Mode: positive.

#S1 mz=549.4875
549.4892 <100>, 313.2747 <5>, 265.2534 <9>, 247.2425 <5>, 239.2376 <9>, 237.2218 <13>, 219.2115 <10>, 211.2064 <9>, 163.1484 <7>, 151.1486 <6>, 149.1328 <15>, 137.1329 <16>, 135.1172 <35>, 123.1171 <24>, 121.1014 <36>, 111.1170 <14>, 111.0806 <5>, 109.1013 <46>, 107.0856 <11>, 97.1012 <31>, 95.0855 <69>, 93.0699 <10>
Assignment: Composition C35H65O4+; not identified further. Likely class: Glycerolipids. Elutes at 1649 s.
Peak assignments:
- m/z 93.0699 C7H9+
- m/z 95.0855 C7H11+
- m/z 97.1012 C7H13+
- m/z 107.0856 C8H11+
- m/z 109.1013 C8H13+
- m/z 111.0806 C7H11O+
- m/z 111.1170 C8H15+
- m/z 121.1014 C9H13+
- m/z 123.1171 C9H15+
- m/z 135.1172 C10H15+
- m/z 137.1329 C10H17+
- m/z 149.1328 C11H17+
- m/z 151.1486 C11H19+
- m/z 163.1484 C12H19+
- m/z 211.2064 C14H27O+
- m/z 219.2115 C16H27+
- m/z 237.2218 C16H29O+
- m/z 239.2376 C16H31O+
- m/z 247.2425 C18H31+
- m/z 265.2534 C18H33O+
- m/z 313.2747 C19H37O3+
- m/z 549.4892 precursor

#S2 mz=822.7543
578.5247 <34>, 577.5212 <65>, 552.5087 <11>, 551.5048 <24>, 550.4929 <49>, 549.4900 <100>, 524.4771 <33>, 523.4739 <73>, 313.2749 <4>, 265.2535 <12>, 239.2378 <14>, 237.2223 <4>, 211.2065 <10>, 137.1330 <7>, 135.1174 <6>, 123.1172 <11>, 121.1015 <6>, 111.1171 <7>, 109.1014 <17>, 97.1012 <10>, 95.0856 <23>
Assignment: Lipid: TG 48:1 (C51H96O6, [M+NH4]+). Elutes at 1672 s.
Peak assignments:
- m/z 95.0856 C7H11+
- m/z 97.1012 C7H13+
- m/z 109.1014 C8H13+
- m/z 111.1171 C8H15+
- m/z 121.1015 C9H13+
- m/z 123.1172 C9H15+
- m/z 135.1174 C10H15+
- m/z 137.1330 C10H17+
- m/z 211.2065 C14H27O+
- m/z 237.2223 C16H29O+
- m/z 239.2378 C16H31O+
- m/z 265.2535 C18H33O+
- m/z 313.2749 C19H37O3+
- m/z 523.4739 C33H63O4+
- m/z 549.4900 C35H65O4+
- m/z 551.5048 C35H67O4+
- m/z 577.5212 C37H69O4+

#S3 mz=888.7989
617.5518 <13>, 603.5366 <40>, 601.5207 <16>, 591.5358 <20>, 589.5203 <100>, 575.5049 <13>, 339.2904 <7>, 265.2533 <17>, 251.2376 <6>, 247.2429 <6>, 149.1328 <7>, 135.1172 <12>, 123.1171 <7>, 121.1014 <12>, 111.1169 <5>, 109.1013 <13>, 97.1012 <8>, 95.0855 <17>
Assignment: [M+NH4]+ of TG 53:3, C56H102O6 (rule-based lipid annotation). Elutes at 1686 s.
Peak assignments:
- m/z 95.0855 C7H11+
- m/z 97.1012 C7H13+
- m/z 109.1013 C8H13+
- m/z 111.1169 C8H15+
- m/z 121.1014 C9H13+
- m/z 123.1171 C9H15+
- m/z 135.1172 C10H15+
- m/z 149.1328 C11H17+
- m/z 247.2429 C18H31+
- m/z 251.2376 C17H31O+
- m/z 265.2533 C18H33O+
- m/z 339.2904 C21H39O3+
- m/z 575.5049 C37H67O4+
- m/z 589.5203 C38H69O4+
- m/z 591.5358 C38H71O4+
- m/z 601.5207 C39H69O4+
- m/z 603.5366 C39H71O4+
- m/z 617.5518 C40H73O4+

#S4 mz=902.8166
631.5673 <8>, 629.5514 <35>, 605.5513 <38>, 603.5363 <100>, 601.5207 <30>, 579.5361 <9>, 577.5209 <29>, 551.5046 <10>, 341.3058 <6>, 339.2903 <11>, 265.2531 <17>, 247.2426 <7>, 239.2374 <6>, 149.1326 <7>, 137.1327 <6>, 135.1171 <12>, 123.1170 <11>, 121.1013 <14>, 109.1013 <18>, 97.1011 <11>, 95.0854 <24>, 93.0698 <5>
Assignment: triacylglycerol; TG 54:3; C57H104O6; [M+NH4]+. Elutes at 1718 s.
Peak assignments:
- m/z 93.0698 C7H9+
- m/z 95.0854 C7H11+
- m/z 97.1011 C7H13+
- m/z 109.1013 C8H13+
- m/z 121.1013 C9H13+
- m/z 123.1170 C9H15+
- m/z 135.1171 C10H15+
- m/z 137.1327 C10H17+
- m/z 149.1326 C11H17+
- m/z 239.2374 C16H31O+
- m/z 247.2426 C18H31+
- m/z 265.2531 C18H33O+
- m/z 339.2903 C21H39O3+
- m/z 341.3058 C21H41O3+
- m/z 551.5046 C35H67O4+
- m/z 577.5209 C37H69O4+
- m/z 579.5361 C37H71O4+
- m/z 601.5207 C39H69O4+
- m/z 603.5363 C39H71O4+
- m/z 605.5513 C39H73O4+
- m/z 629.5514 C41H73O4+
- m/z 631.5673 C41H75O4+

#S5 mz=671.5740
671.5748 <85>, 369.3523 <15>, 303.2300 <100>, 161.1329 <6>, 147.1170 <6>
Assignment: [M+Na]+ of C45H76O2. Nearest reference: CE 18:2; the fit is partial. (cholesteryl ester). Elutes at 1728 s.
Peak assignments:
- m/z 161.1329 C12H17+
- m/z 303.2300 C18H32NaO2+
- m/z 369.3523 C27H45+
- m/z 671.5748 precursor

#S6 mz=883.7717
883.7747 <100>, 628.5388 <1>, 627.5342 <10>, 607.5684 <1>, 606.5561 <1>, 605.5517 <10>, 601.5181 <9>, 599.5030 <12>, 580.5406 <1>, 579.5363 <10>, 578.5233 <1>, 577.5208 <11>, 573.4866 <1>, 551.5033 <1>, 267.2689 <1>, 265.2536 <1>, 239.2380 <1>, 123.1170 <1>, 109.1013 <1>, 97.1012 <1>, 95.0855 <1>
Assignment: Likely formula C55H104O6 ([M+Na]+, ion C55H104NaO6+). Likely class: Glycerolipids. Elutes at 1745 s.
Peak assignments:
- m/z 95.0855 C7H11+
- m/z 97.1012 C7H13+
- m/z 109.1013 C8H13+
- m/z 123.1170 C9H15+
- m/z 239.2380 C16H31O+
- m/z 265.2536 C18H33O+
- m/z 267.2689 C18H35O+
- m/z 577.5208 C37H69O4+
- m/z 579.5363 C37H71O4+
- m/z 599.5030 C37H68NaO4+
- m/z 607.5684 C39H75O4+
- m/z 627.5342 C39H72NaO4+
- m/z 883.7747 precursor

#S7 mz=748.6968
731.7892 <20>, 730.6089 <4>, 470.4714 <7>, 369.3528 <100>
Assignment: Level 3: CE 24:3 | C51H86O2 | [M+NH4]+. Elutes at 1840 s.
Peak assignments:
- m/z 369.3528 C27H45+
- m/z 470.4714 C33H60N+

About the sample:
Organism or sample type: Homo sapiens
MS platform: LTQ Orbitrap Velos
Dose: 5 uM
Strain: Huh7 cell line
Material: cultured cells (lipid extract)
Time: 72 h
Method: positive ion mode lipidomics, LC-MS/MS
Study: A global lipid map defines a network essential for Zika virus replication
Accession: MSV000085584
